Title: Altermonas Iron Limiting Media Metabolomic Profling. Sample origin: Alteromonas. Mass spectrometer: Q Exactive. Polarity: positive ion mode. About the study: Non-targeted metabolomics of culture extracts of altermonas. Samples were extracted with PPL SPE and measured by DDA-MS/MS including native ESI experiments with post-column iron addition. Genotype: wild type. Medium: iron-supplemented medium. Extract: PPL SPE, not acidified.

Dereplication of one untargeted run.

Scan(title=1, precursor=245.1499, z="1+", rtSeconds=70, ions=[(245.1496, 0.147, "C11H21N2O4+ precursor"), (227.1388, 0.042, "C11H19N2O3+ (loss of H2O)"), (217.1337, 0.028), (181.0971, 1.000, "C9H13N2O2+ (loss of C2H8O2)"), (156.0767, 0.021), (154.0734, 0.030), (147.1128, 0.024), (130.0863, 0.045, "C6H12NO2+ (loss of C5H9NO2)"), (129.1023, 0.105, "C6H13N2O+ (loss of C5H8O3)"), (125.0711, 0.073, "C6H9N2O+ (loss of C5H12O3)"), (120.0809, 0.093, "C8H10N+ (loss of C3H11NO4)"), (110.0716, 0.029), (86.0969, 0.219, "C5H12N+ (loss of C6H9NO4)"), (84.0813, 0.207, "C5H10N+ (loss of C6H11NO4)")])
C11H21N2O4+; most likely C11H20N2O4 as [M+H]+. No structure assigned.

Scan(title=2, precursor=665.3257, z="1+", rtSeconds=71, ions=[(665.3258, 1.000, "C29H45N8O10+ precursor"), (550.2626, 0.126), (440.2142, 0.155, "C19H30N5O7+"), (383.1926, 0.860), (380.1931, 0.158), (325.1505, 0.092), (286.1397, 0.645, "C12H20N3O5+"), (283.1401, 0.108), (268.1292, 0.114, "C12H18N3O4+"), (226.1187, 0.126, "C10H16N3O3+"), (212.1031, 0.091, "C9H14N3O3+"), (208.1082, 0.138, "C10H14N3O2+"), (173.0922, 0.260, "C7H13N2O3+"), (171.0764, 0.238, "C7H11N2O3+"), (155.0815, 0.429, "C7H11N2O2+"), (127.0868, 0.523, "C6H11N2O+"), (116.0709, 0.260, "C5H10NO2+"), (86.0606, 0.107, "C4H8NO+")])
C29H45N8O10+; most likely C29H44N8O10 as [M+H]+. No structure assigned.
Ranked candidates for C29H44N8O10 [M+H]+: CC(NC(=O)C1CCCN1C(=O)CN)C(=O)NCC(=O)N1CCCC1C(=O)N1CC(O)CC1C(=O)NCC(=O)N1CCCC1C(=O)O (in silico): 0.15; none of these: 0.85

Scan(title=3, precursor=270.1926, z="1+", rtSeconds=72, ions=[(270.1925, 1.000, "C12H24N5O2+ precursor"), (253.1661, 0.145, "C12H21N4O2+ (loss of NH3)"), (211.1442, 0.787, "C11H19N2O2+ (loss of CH5N3)"), (210.1601, 0.038, "C11H20N3O+ (loss of CH4N2O)"), (183.1493, 0.224, "C10H19N2O+ (loss of C2H5N3O)"), (182.1653, 0.028), (166.1227, 0.017), (98.0605, 0.047, "C5H8NO+ (loss of C7H16N4O)"), (86.0970, 0.024)])
C12H24N5O2+; most likely C12H23N5O2 as [M+H]+. No structure assigned.
Ranked candidates for C12H23N5O2 [M+H]+: cyclo(L-Leu-Arg), CC(C)CC1NC(=O)C(CCCNC(=N)N)NC1=O: 0.44; CCC(C)C1NC(=O)C(CCCNC(=N)N)NC1=O (in silico): 0.07; none of these: 0.49

Scan(title=4, precursor=336.1542, z="1+", rtSeconds=73, ions=[(336.1540, 0.053, "C16H22N3O5+ precursor"), (261.1235, 0.028), (233.1287, 0.033), (205.0969, 0.045, "C11H13N2O2+ (loss of C5H9NO3)"), (205.0793, 0.023), (189.0870, 0.398, "C7H13N2O4+ (loss of C9H9NO)"), (177.1020, 0.404, "C10H13N2O+ (loss of C6H9NO4)"), (177.0849, 0.099), (176.0819, 0.087, "C9H10N3O+ (loss of C7H12O4)"), (132.0657, 1.000, "C5H10NO3+"), (120.0810, 0.557, "C8H10N+"), (86.0606, 0.322, "C4H8NO+")])
C16H22N3O5+; most likely C16H21N3O5 as [M+H]+. No structure assigned. Likely class: Carboxylic acids and derivatives.
Ranked candidates for C16H21N3O5 [M+H]+: NC(Cc1ccccc1)C(=O)NCC(=O)N1CC(O)CC1C(=O)O (in silico): 0.21; none of these: 0.79

Scan(title=5, precursor=373.2075, z="1+", rtSeconds=76, ions=[(373.2080, 0.487, "C16H29N4O6+ precursor"), (355.1980, 0.053, "C16H27N4O5+ (loss of H2O)"), (312.1553, 0.047, "C14H22N3O5+ (loss of C2H7NO)"), (302.1711, 1.000, "C13H24N3O5+ (loss of C3H5NO)"), (260.1234, 0.041, "C10H18N3O5+ (loss of C6H11NO)"), (242.1134, 0.081, "C10H16N3O4+ (loss of C6H13NO2)"), (189.1234, 0.191, "C8H17N2O3+ (loss of C8H12N2O3)"), (189.0872, 0.052, "C7H13N2O4+ (loss of C9H16N2O2)"), (185.0921, 0.401, "C8H13N2O3+ (loss of C8H16N2O3)"), (171.0764, 0.465, "C7H11N2O3+"), (157.0972, 0.373, "C7H13N2O2+"), (143.1179, 0.101, "C7H15N2O+"), (143.0815, 0.226, "C6H11N2O2+"), (132.1020, 0.070, "C6H14NO2+"), (132.0657, 0.121, "C5H10NO3+"), (129.1024, 0.050, "C6H13N2O+"), (86.0970, 0.213, "C5H12N+"), (86.0606, 0.980, "C4H8NO+")])
C16H29N4O6+; most likely C16H28N4O6 as [M+H]+. No structure assigned.
Ranked candidates for C16H28N4O6 [M+H]+: CC(C)CC(NC(=O)CNC(=O)C1CC(O)CN1C(=O)C(C)N)C(=O)O (in silico): 0.09; CCC(C)C(NC(=O)CNC(=O)C1CC(O)CN1C(=O)C(C)N)C(=O)O (in silico): 0.03; none of these: 0.88

Scan(title=6, precursor=519.2570, z="1+", rtSeconds=79, ions=[(519.2560, 0.442, "C24H35N6O7+ precursor"), (389.1818, 0.889, "C19H25N4O5+ (loss of C5H10N2O2)"), (361.1869, 0.994, "C18H25N4O4+ (loss of C6H10N2O3)"), (318.1447, 0.429, "C16H20N3O4+"), (290.1497, 0.466, "C15H20N3O3+"), (278.1497, 0.063, "C14H20N3O3+"), (259.1440, 0.070, "C15H19N2O2+"), (242.1135, 0.523, "C10H16N3O4+"), (224.1030, 0.065, "C10H14N3O3+"), (185.0921, 0.491, "C8H13N2O3+"), (177.1023, 0.106, "C10H13N2O+"), (171.0764, 0.820, "C7H11N2O3+"), (157.0972, 0.394, "C7H13N2O2+"), (143.0815, 0.192, "C6H11N2O2+"), (131.0816, 1.000, "C5H11N2O2+"), (120.0810, 0.452, "C8H10N+"), (86.0969, 0.078, "C5H12N+"), (86.0606, 0.792, "C4H8NO+")])
C24H35N6O7+; most likely C24H34N6O7 as [M+H]+. No structure assigned.

Scan(title=7, precursor=238.1549, z="1+", rtSeconds=81, ions=[(238.1550, 1.000, "C12H20N3O2+ precursor"), (221.1284, 0.037, "C12H17N2O2+ (loss of NH3)"), (203.1181, 0.022), (197.1285, 0.037, "C10H17N2O2+ (loss of C2H3N)"), (193.1336, 0.625, "C11H17N2O+ (loss of CH3NO)"), (192.1496, 0.396, "C11H18N3+ (loss of CH2O2)"), (177.1386, 0.026), (175.1230, 0.866, "C11H15N2+ (loss of CH5NO2)"), (149.1074, 0.733, "C9H13N2+ (loss of C3H7NO2)"), (147.0917, 0.050, "C9H11N2+ (loss of C3H9NO2)"), (123.0918, 0.042, "C7H11N2+ (loss of C5H9NO2)")])
C12H20N3O2+; most likely C12H19N3O2 as [M+H]+. No structure assigned.

Scan(title=8, precursor=496.2791, z="1+", rtSeconds=82, ions=[(496.2778, 0.419, "C23H38N5O7+ precursor"), (409.2085, 0.173, "C19H29N4O6+ (loss of C4H9NO)"), (365.2184, 0.067, "C18H29N4O4+ (loss of C5H9NO3)"), (296.1610, 0.026), (286.1767, 0.672, "C13H24N3O4+"), (286.1405, 0.576, "C12H20N3O5+"), (268.1656, 0.082, "C13H22N3O3+"), (229.1185, 0.759, "C10H17N2O4+"), (211.1442, 0.418, "C11H19N2O2+"), (189.1233, 0.080, "C8H17N2O3+"), (183.1493, 1.000, "C10H19N2O+"), (181.0972, 0.095, "C9H13N2O2+"), (173.0922, 0.190, "C7H13N2O3+"), (155.0816, 0.858, "C7H11N2O2+"), (132.0657, 0.190, "C5H10NO3+"), (127.0868, 0.727, "C6H11N2O+"), (116.0709, 0.222, "C5H10NO2+"), (86.0970, 0.171, "C5H12N+")])
C23H38N5O7+; most likely C23H37N5O7 as [M+H]+. No structure assigned. Likely class: Polypeptides.
Ranked candidates for C23H37N5O7 [M+H]+: CC(C)CC(NC(=O)C1CCCN1)C(=O)NCC(=O)N1CCCC1C(=O)N1CC(O)CC1C(=O)O (in silico): 0.08; CCC(C)C(NC(=O)C1CCCN1)C(=O)NCC(=O)N1CCCC1C(=O)N1CC(O)CC1C(=O)O (in silico): 0.03; none of these: 0.89

Scan(title=9, precursor=684.3004, z="1+", rtSeconds=83, ions=[(684.3022, 1.000, "C29H46N7O10S+ precursor"), (620.3045, 0.279, "C28H42N7O9+ (loss of CH4OS)"), (514.2327, 0.126), (472.1861, 0.196), (415.1644, 0.185), (408.1878, 0.351), (351.1666, 0.117), (268.1292, 0.185, "C12H18N3O4+"), (245.0954, 0.194), (229.1184, 0.228, "C10H17N2O4+"), (213.1235, 0.503, "C10H17N2O3+"), (181.0972, 0.188, "C9H13N2O2+"), (171.0765, 0.554, "C7H11N2O3+"), (155.0816, 0.298, "C7H11N2O2+"), (143.0816, 0.138, "C6H11N2O2+"), (127.0868, 0.276, "C6H11N2O+"), (116.0710, 0.134, "C5H10NO2+"), (86.0606, 0.243, "C4H8NO+")])
C29H46N7O10S+; most likely C29H45N7O10S as [M+H]+. No structure assigned.

Scan(title=10, precursor=393.1769, z="1+", rtSeconds=84, ions=[(357.2019, 0.027), (339.1916, 0.022), (309.1809, 0.118, "C16H25N2O4+ (loss of C2N2O2)"), (279.1340, 0.044, "C14H19N2O4+ (loss of C4H6N2O2)"), (262.1187, 0.041, "C13H16N3O3+ (loss of C5H9NO3)"), (193.0972, 0.089, "C10H13N2O2+"), (150.0914, 0.033), (132.0657, 0.708, "C5H10NO3+"), (120.0810, 1.000, "C8H10N+"), (115.0505, 0.022), (86.0606, 0.111, "C4H8NO+")])
C18H25N4O6+; most likely C18H24N4O6 as [M+H]+. No structure assigned.

Scan(title=11, precursor=527.2849, z="1+", rtSeconds=84, ions=[(527.2843, 0.057, "C23H39N6O8+ precursor"), (368.2294, 0.045), (357.1767, 0.057, "C15H25N4O6+ (loss of C8H14N2O2)"), (286.1397, 0.240, "C12H20N3O5+"), (281.1496, 0.086, "C14H21N2O4+"), (263.1390, 0.115, "C14H19N2O3+"), (229.1184, 1.000, "C10H17N2O4+"), (183.1130, 0.055, "C9H15N2O2+"), (182.0813, 0.060, "C9H12NO3+"), (173.0922, 0.044, "C7H13N2O3+"), (171.1129, 0.082, "C8H15N2O2+"), (171.0765, 0.039), (155.0816, 0.253, "C7H11N2O2+"), (143.1180, 0.172, "C7H15N2O+"), (132.0656, 0.157, "C5H10NO3+"), (127.0868, 0.217, "C6H11N2O+"), (116.0710, 0.057, "C5H10NO2+"), (86.0970, 0.090, "C5H12N+")])
C23H39N6O8+; most likely C23H38N6O8 as [M+H]+. No structure assigned. Likely class: Polypeptides.
Ranked candidates for C23H38N6O8 [M+H]+: CC(C)CC(NC(=O)CN)C(=O)NC(C)C(=O)NCC(=O)N1CCCC1C(=O)N1C(O)CCC1C(=O)O: 0.09; CC(C)CC(NC(=O)CN)C(=O)NC(C)C(=O)NCC(=O)N1CCCC1C(=O)N1CC(O)CC1C(=O)O (in silico): 0.05; none of these: 0.86

Scan(title=12, precursor=755.3557, z="1+", rtSeconds=84, ions=[(755.3568, 0.264, "C31H55N4O17+ precursor"), (399.1876, 0.511), (286.1399, 0.118, "C12H20N3O5+"), (268.1294, 0.088, "C12H18N3O4+"), (242.1134, 0.034), (229.1184, 1.000, "C10H17N2O4+"), (228.1343, 0.047, "C10H18N3O3+"), (187.0716, 0.052, "C7H11N2O4+"), (183.0765, 0.027), (171.1129, 0.087, "C8H15N2O2+"), (171.0765, 0.298, "C7H11N2O3+"), (155.0816, 0.134, "C7H11N2O2+"), (143.1180, 0.135, "C7H15N2O+"), (143.0817, 0.045, "C6H11N2O2+"), (132.0657, 0.150, "C5H10NO3+"), (127.0868, 0.094, "C6H11N2O+"), (116.0709, 0.028), (86.0606, 0.112, "C4H8NO+")])
Level 4: C31H54N4O17 | [M+H]+.

Scan(title=13, precursor=316.1977, z="1+", rtSeconds=84, ions=[(316.1984, 0.740, "C13H26N5O4+ precursor"), (271.1768, 0.135, "C12H23N4O3+ (loss of CH3NO)"), (257.1496, 0.092, "C12H21N2O4+ (loss of CH5N3)"), (211.1441, 0.075, "C11H19N2O2+ (loss of C2H7N3O2)"), (203.1140, 1.000, "C7H15N4O3+ (loss of C6H11NO)"), (185.1040, 0.056, "C7H13N4O2+ (loss of C6H13NO2)"), (183.1493, 0.065, "C10H19N2O+ (loss of C3H7N3O3)"), (175.1191, 0.090, "C6H15N4O2+ (loss of C7H11NO2)"), (173.1286, 0.058, "C8H17N2O2+ (loss of C5H9N3O2)"), (158.0926, 0.051, "C6H12N3O2+ (loss of C7H14N2O2)"), (144.0657, 0.047, "C6H10NO3+ (loss of C7H16N4O)"), (143.0816, 0.034), (132.1021, 0.043, "C6H14NO2+ (loss of C7H12N4O2)"), (128.0820, 0.068, "C5H10N3O+ (loss of C8H16N2O3)"), (116.0710, 0.117, "C5H10NO2+"), (115.0869, 0.065, "C5H11N2O+"), (112.0873, 0.062, "C5H10N3+"), (86.0970, 0.146, "C5H12N+")])
C13H26N5O4+; most likely C13H25N5O4 as [M+H]+. No structure assigned.

Scan(title=14, precursor=371.2296, z="1+", rtSeconds=85, ions=[(371.2299, 0.512, "C17H31N4O5+ precursor"), (353.2205, 0.027), (258.1450, 0.187, "C11H20N3O4+ (loss of C6H11NO)"), (240.1343, 0.397, "C11H18N3O3+ (loss of C6H13NO2)"), (223.1080, 0.044, "C11H15N2O3+ (loss of C6H16N2O2)"), (222.1238, 0.136, "C11H16N3O2+ (loss of C6H15NO3)"), (197.1285, 0.058, "C10H17N2O2+ (loss of C7H14N2O3)"), (195.1130, 0.045, "C10H15N2O2+ (loss of C7H16N2O3)"), (147.1129, 0.084, "C6H15N2O2+"), (139.0867, 0.037), (132.1021, 0.032), (130.0864, 0.085, "C6H12NO2+"), (129.1024, 1.000, "C6H13N2O+"), (129.0661, 0.026), (116.0709, 0.031), (86.0970, 0.140, "C5H12N+"), (84.0814, 0.300, "C5H10N+"), (84.0450, 0.045, "C4H6NO+")])
Ion formula C17H31N4O5+; adduct and structure open.
Ranked candidates: Glu-Lys-Leu, CC(C)CC(NC(=O)C(CCCCN)NC(=O)C(N)CCC(=O)O)C(=O)O as [M+H-H2O]+: 0.06; CC(C)CC(NC(=O)C(CCCCN)NC(=O)C1CCC(=O)N1)C(=O)O as [M+H]+ (in silico): 0.04; Glu-Lys-Ile, CCC(C)C(NC(=O)C(CCCCN)NC(=O)C(N)CCC(=O)O)C(=O)O as [M+H-H2O]+: 0.04; none of these: 0.86

Scan(title=15, precursor=430.2292, z="1+", rtSeconds=85, ions=[(302.1712, 1.000, "C13H24N3O5+ (loss of C5H8N2O2)"), (284.1610, 0.023), (271.1649, 0.065, "C13H23N2O4+ (loss of C5H9N3O3)"), (260.1243, 0.061, "C10H18N3O5+ (loss of C8H14N2O2)"), (195.1131, 0.024), (189.1234, 0.091, "C8H17N2O3+"), (189.0873, 0.038), (171.0765, 0.443, "C7H11N2O3+"), (143.1179, 0.040), (143.0816, 0.233, "C6H11N2O2+"), (132.1022, 0.029), (115.0870, 0.027), (101.0714, 0.044, "C4H9N2O+"), (86.0970, 0.087, "C5H12N+"), (86.0607, 0.691, "C4H8NO+")])
C18H32N5O7+; most likely C18H31N5O7 as [M+H]+. No structure assigned.

Scan(title=16, precursor=211.1081, z="1+", rtSeconds=86, ions=[(211.1081, 0.141, "C10H15N2O3+ precursor"), (193.0971, 0.264, "C10H13N2O2+ (loss of H2O)"), (183.1491, 0.033), (165.1021, 1.000, "C9H13N2O+ (loss of CH2O2)"), (137.1073, 0.076, "C8H13N2+ (loss of C2H2O3)"), (114.0552, 0.044, "C5H8NO2+ (loss of C5H7NO)"), (98.0604, 0.037), (86.0969, 0.028)])
Ion formula C10H15N2O3+; adduct and structure open.

Scan(title=17, precursor=585.2899, z="1+", rtSeconds=87, ions=[(585.2903, 0.057, "C25H41N6O10+ precursor"), (454.2310, 0.027), (415.1836, 0.064, "C17H27N4O8+ (loss of C8H14N2O2)"), (397.1712, 0.027), (287.1431, 0.032), (286.1398, 0.249, "C12H20N3O5+"), (266.1136, 0.059, "C12H16N3O4+"), (229.1185, 1.000, "C10H17N2O4+"), (171.1129, 0.096, "C8H15N2O2+"), (171.0765, 0.060, "C7H11N2O3+"), (155.0816, 0.297, "C7H11N2O2+"), (143.1180, 0.293, "C7H15N2O+"), (132.0657, 0.165, "C5H10NO3+"), (127.0868, 0.247, "C6H11N2O+"), (116.0710, 0.037), (102.0554, 0.028), (86.0970, 0.104, "C5H12N+"), (86.0606, 0.053, "C4H8NO+")])
C25H41N6O10+; most likely C25H40N6O10 as [M+H]+. No structure assigned.

Scan(title=18, precursor=281.1497, z="1+", rtSeconds=88, ions=[(281.1494, 0.225, "C14H21N2O4+ precursor"), (235.1445, 0.058, "C13H19N2O2+ (loss of CH2O2)"), (182.0814, 1.000, "C9H12NO3+ (loss of C5H9NO)"), (165.0548, 0.414, "C9H9O3+ (loss of C5H12N2O)"), (152.1184, 0.044), (147.0444, 0.030), (136.0759, 0.459, "C8H10NO+ (loss of C6H11NO3)"), (123.0444, 0.041, "C7H7O2+ (loss of C7H14N2O2)"), (120.0811, 0.030), (119.0496, 0.033), (86.0971, 0.031), (84.0815, 0.034)])
Ion formula C14H21N2O4+; adduct and structure open. Likely class: Carboxylic acids and derivatives.

Scan(title=19, precursor=437.2035, z="1+", rtSeconds=89, ions=[(437.2032, 0.488, "C20H29N4O7+ precursor"), (419.1924, 0.098, "C20H27N4O6+ (loss of H2O)"), (401.1824, 0.045, "C20H25N4O5+ (loss of 2 H2O)"), (318.1450, 0.069, "C16H20N3O4+ (loss of C4H9NO3)"), (290.1348, 0.918, "C11H20N3O6+ (loss of C9H9NO)"), (272.1241, 0.563, "C11H18N3O5+ (loss of C9H11NO2)"), (261.1235, 0.276, "C14H17N2O3+ (loss of C6H12N2O4)"), (233.1286, 0.281, "C13H17N2O2+"), (189.0872, 0.061, "C7H13N2O4+"), (177.0872, 0.091, "C6H13N2O4+"), (171.0765, 0.487, "C7H11N2O3+"), (159.0765, 0.345, "C6H11N2O3+"), (143.0817, 0.294, "C6H11N2O2+"), (142.0500, 0.032), (132.0657, 0.041, "C5H10NO3+"), (120.0811, 0.684, "C8H10N+"), (114.0553, 0.050, "C5H8NO2+"), (86.0607, 1.000, "C4H8NO+")])
C20H29N4O7+; most likely C20H28N4O7 as [M+H]+. No structure assigned.

Scan(title=20, precursor=253.1547, z="1+", rtSeconds=89, ions=[(253.1546, 0.418, "C13H21N2O3+ precursor"), (236.1483, 0.040), (225.1599, 1.000, "C12H21N2O2+ (loss of CO)"), (210.1124, 0.032), (208.1450, 0.030), (207.1495, 0.073, "C12H19N2O+ (loss of CH2O2)"), (179.1545, 0.256, "C11H19N2+ (loss of C2H2O3)"), (138.0790, 0.034), (136.0760, 0.021), (123.0919, 0.023), (120.0811, 0.035), (112.1125, 0.163, "C7H14N+ (loss of C6H7NO3)"), (111.0811, 0.023), (110.0843, 0.060), (110.0723, 0.020), (86.0970, 0.032), (84.0814, 0.121, "C5H10N+ (loss of C8H11NO3)")])
Ion formula C13H21N2O3+; adduct and structure open.

Scan(title=21, precursor=486.2586, z="1+", rtSeconds=89, ions=[(486.2581, 0.138, "C21H36N5O8+ precursor"), (355.1978, 0.277, "C16H27N4O5+ (loss of C5H9NO3)"), (327.2028, 0.294), (290.1347, 1.000, "C11H20N3O6+ (loss of C10H16N2O2)"), (286.1399, 0.122, "C12H20N3O5+"), (284.1607, 0.191, "C13H22N3O4+"), (272.1242, 0.477, "C11H18N3O5+"), (242.1136, 0.252, "C10H16N3O4+"), (229.1185, 0.471, "C10H17N2O4+"), (185.0922, 0.157, "C8H13N2O3+"), (171.0766, 0.740, "C7H11N2O3+"), (159.0766, 0.198, "C6H11N2O3+"), (155.0816, 0.215, "C7H11N2O2+"), (143.0816, 0.296, "C6H11N2O2+"), (132.0657, 0.265, "C5H10NO3+"), (127.0868, 0.218, "C6H11N2O+"), (86.0970, 0.216, "C5H12N+"), (86.0607, 0.781, "C4H8NO+")])
C21H36N5O8+; most likely C21H35N5O8 as [M+H]+. No structure assigned.

Scan(title=22, precursor=465.1972, z="1+", rtSeconds=92, ions=[(465.1979, 0.434, "C21H29N4O8+ precursor"), (318.1294, 0.907, "C12H20N3O7+ (loss of C9H9NO)"), (300.1189, 0.042, "C12H18N3O6+ (loss of C9H11NO2)"), (261.1234, 0.219, "C14H17N2O3+"), (233.1285, 0.227, "C13H17N2O2+"), (205.0981, 0.039), (205.0816, 0.223, "C7H13N2O5+"), (188.0707, 0.200, "C11H10NO2+"), (187.0716, 0.049, "C7H11N2O4+"), (171.0765, 0.462, "C7H11N2O3+"), (170.0450, 0.051, "C7H8NO4+"), (148.0605, 0.080, "C5H10NO4+"), (146.0601, 0.069, "C9H8NO+"), (143.0816, 0.268, "C6H11N2O2+"), (130.0501, 0.039), (120.0810, 0.537, "C8H10N+"), (114.0553, 0.046, "C5H8NO2+"), (86.0606, 1.000, "C4H8NO+")])
C21H29N4O8+; most likely C21H28N4O8 as [M+H]+. No structure assigned.
Ranked candidates for C21H28N4O8 [M+H]+: NC(Cc1ccccc1)C(=O)N1CC(O)CC1C(=O)NCC(=O)NC(CCC(=O)O)C(=O)O (in silico): 0.21; none of these: 0.79

Scan(title=23, precursor=322.1765, z="1+", rtSeconds=92, ions=[(322.1770, 0.374, "C16H24N3O4+ precursor"), (305.1494, 0.039), (304.1657, 0.103, "C16H22N3O3+ (loss of H2O)"), (294.1811, 0.027), (287.1391, 0.030), (286.1551, 0.052, "C16H20N3O2+ (loss of 2 H2O)"), (276.1711, 0.039), (175.1078, 0.209, "C7H15N2O3+ (loss of C9H9NO)"), (166.0864, 0.194, "C9H12NO2+ (loss of C7H12N2O2)"), (157.0973, 0.116, "C7H13N2O2+ (loss of C9H11NO2)"), (147.1129, 0.032), (139.0866, 0.031), (130.0865, 0.041, "C6H12NO2+ (loss of C10H12N2O2)"), (129.1024, 1.000, "C6H13N2O+ (loss of C10H11NO3)"), (120.0811, 0.374, "C8H10N+"), (112.0761, 0.052, "C6H10NO+"), (101.1078, 0.025), (84.0814, 0.655, "C5H10N+")])
C16H24N3O4+; most likely C16H23N3O4 as [M+H]+. No structure assigned. Likely class: Carboxylic acids and derivatives.
Ranked candidates for C16H23N3O4 [M+H]+: NCCCCC(NC=O)C(=O)NC(Cc1ccccc1)C(=O)O (in silico): 0.12; none of these: 0.88

Scan(title=24, precursor=277.1663, z="1+", rtSeconds=93, ions=[(277.1660, 1.000, "C14H21N4O2+ precursor"), (260.1404, 0.049, "C14H18N3O2+ (loss of NH3)"), (249.1713, 0.072, "C13H21N4O+ (loss of CO)"), (231.1128, 0.075, "C13H15N2O2+ (loss of CH6N2)"), (204.1498, 0.075, "C12H18N3+ (loss of C2H3NO2)"), (192.0768, 0.101, "C9H10N3O2+ (loss of C5H11N)"), (185.1074, 0.028, "C12H13N2+ (loss of C2H8N2O2)"), (169.0972, 0.023, "C8H13N2O2+ (loss of C6H8N2)"), (164.0821, 0.018, "C8H10N3O+ (loss of C6H11NO)"), (147.0553, 0.025, "C8H7N2O+ (loss of C6H14N2O)"), (141.1022, 0.015, "C7H13N2O+ (loss of C7H8N2O)"), (136.0870, 0.205, "C7H10N3+ (loss of C7H11NO2)"), (119.0607, 0.044, "C7H7N2+ (loss of C7H14N2O2)"), (109.0764, 0.113, "C6H9N2+ (loss of C8H12N2O2)"), (108.0686, 0.018), (107.0607, 0.029, "C6H7N2+ (loss of C8H14N2O2)"), (86.0970, 0.044, "C5H12N+ (loss of C9H9N3O2)"), (84.0814, 0.052, "C5H10N+ (loss of C9H11N3O2)")])
Best formula C14H20N4O2 as [M+H]+; not identified further.

Scan(title=25, precursor=271.1768, z="1+", rtSeconds=94, ions=[(271.1765, 1.000, "C12H23N4O3+ precursor"), (254.1498, 0.053, "C12H20N3O3+ (loss of NH3)"), (253.1547, 0.055), (228.1709, 0.153, "C11H22N3O2+ (loss of HNCO)"), (225.1721, 0.029, "C11H21N4O+ (loss of CH2O2)"), (225.1600, 0.053), (212.1478, 0.018), (208.1451, 0.031, "C11H18N3O+ (loss of CH5NO2)"), (207.1496, 0.012), (182.1654, 0.014, "C10H20N3+ (loss of C2H3NO3)"), (179.1542, 0.014, "C11H19N2+ (loss of CH4N2O3)"), (158.0925, 0.035, "C6H12N3O2+ (loss of C6H11NO)"), (140.0819, 0.160, "C6H10N3O+ (loss of C6H13NO2)"), (112.1125, 0.010, "C7H14N+ (loss of C5H9N3O3)"), (112.0873, 0.172, "C5H10N3+ (loss of C7H13NO3)"), (97.0765, 0.019, "C5H9N2+ (loss of C7H14N2O3)"), (86.0971, 0.018, "C5H12N+ (loss of C7H11N3O3)"), (84.0814, 0.023, "C5H10N+ (loss of C7H13N3O3)")])
C12H23N4O3+; most likely C12H22N4O3 as [M+H]+. No structure assigned.

Scan(title=26, precursor=375.2269, z="1+", rtSeconds=97, ions=[(357.2138, 0.134, "C16H29N4O5+ (loss of H2O)"), (311.2073, 0.040), (272.1239, 0.022), (258.1451, 0.098, "C11H20N3O4+ (loss of C5H11NO2)"), (244.1290, 0.025), (240.1348, 0.049, "C11H18N3O3+ (loss of C5H13NO3)"), (205.1185, 1.000, "C8H17N2O4+ (loss of C8H14N2O2)"), (187.1085, 0.118, "C8H15N2O3+ (loss of C8H16N2O3)"), (171.1129, 0.233, "C8H15N2O2+"), (159.1129, 0.438, "C7H15N2O2+"), (143.1180, 0.953, "C7H15N2O+"), (141.1026, 0.021), (118.0866, 0.277, "C5H12NO2+"), (86.0970, 0.309, "C5H12N+"), (84.0814, 0.024), (75.0560, 0.096, "C2H7N2O+")])
C16H31N4O6+; most likely C16H30N4O6 as [M+H]+. No structure assigned.

Scan(title=27, precursor=323.2086, z="1+", rtSeconds=98, ions=[(323.2078, 0.630, "C16H27N4O3+ precursor"), (306.1812, 0.433, "C16H24N3O3+ (loss of NH3)"), (305.1969, 0.089, "C16H25N4O2+ (loss of H2O)"), (277.2023, 0.067, "C15H25N4O+ (loss of CH2O2)"), (260.1758, 0.063, "C15H22N3O+ (loss of CH5NO2)"), (210.1238, 0.094, "C10H16N3O2+ (loss of C6H11NO)"), (193.0973, 0.070, "C10H13N2O2+ (loss of C6H14N2O)"), (192.1133, 0.097, "C10H14N3O+ (loss of C6H13NO2)"), (178.1340, 0.070, "C10H16N3+ (loss of C6H11NO3)"), (175.0867, 0.944, "C10H11N2O+ (loss of C6H16N2O2)"), (164.1183, 1.000, "C9H14N3+ (loss of C7H13NO3)"), (149.1074, 0.164, "C9H13N2+ (loss of C7H14N2O3)"), (147.0918, 0.650, "C9H11N2+ (loss of C7H16N2O3)"), (137.1075, 0.424, "C8H13N2+ (loss of C8H14N2O3)"), (135.0918, 0.055, "C8H11N2+ (loss of C8H16N2O3)"), (133.0762, 0.100, "C8H9N2+ (loss of C8H18N2O3)"), (120.0810, 0.072, "C8H10N+"), (95.0609, 0.059, "C5H7N2+")])
C16H27N4O3+; most likely C16H26N4O3 as [M+H]+. No structure assigned.

Scan(title=28, precursor=298.1766, z="1+", rtSeconds=99, ions=[(298.1765, 0.776, "C14H24N3O4+ precursor"), (223.1443, 0.561, "C12H19N2O2+ (loss of C2H5NO2)"), (211.1442, 0.028), (201.1236, 0.253, "C9H17N2O3+ (loss of C5H7NO)"), (197.1295, 0.052, "C10H17N2O2+ (loss of C4H7NO2)"), (195.1495, 0.677, "C11H19N2O+ (loss of C3H5NO3)"), (167.1545, 1.000, "C10H19N2+ (loss of C4H5NO4)"), (136.0621, 0.025), (100.0762, 0.049, "C5H10NO+ (loss of C9H14N2O3)"), (98.0970, 0.517, "C6H12N+"), (86.0971, 0.542, "C5H12N+"), (84.0815, 0.330, "C5H10N+")])
Ion formula probably C14H24N3O4+.

Scan(title=29, precursor=520.2400, z="1+", rtSeconds=110, ions=[(520.2404, 0.363, "C24H34N5O8+ precursor"), (449.2029, 0.100, "C21H29N4O7+ (loss of C3H5NO)"), (389.1820, 0.736, "C19H25N4O5+ (loss of C5H9NO3)"), (361.1870, 0.987), (318.1448, 0.469, "C16H20N3O4+"), (290.1498, 0.416, "C15H20N3O3+"), (279.1340, 0.134, "C14H19N2O4+"), (242.1135, 0.497, "C10H16N3O4+"), (224.1029, 0.063, "C10H14N3O3+"), (185.0922, 0.502, "C8H13N2O3+"), (177.1023, 0.164, "C10H13N2O+"), (171.0765, 1.000, "C7H11N2O3+"), (157.0973, 0.408, "C7H13N2O2+"), (157.0612, 0.053, "C6H9N2O3+"), (143.0816, 0.257, "C6H11N2O2+"), (132.0657, 0.651, "C5H10NO3+"), (120.0810, 0.632, "C8H10N+"), (86.0606, 0.736, "C4H8NO+")])
C24H34N5O8+; most likely C24H33N5O8 as [M+H]+. No structure assigned.
Ranked candidates for C24H33N5O8 [M+H]+: CC(N)C(=O)N1CC(O)CC1C(=O)NCC(=O)NC(Cc1ccccc1)C(=O)N1CC(O)CC1C(=O)O (in silico): 0.17; none of these: 0.83
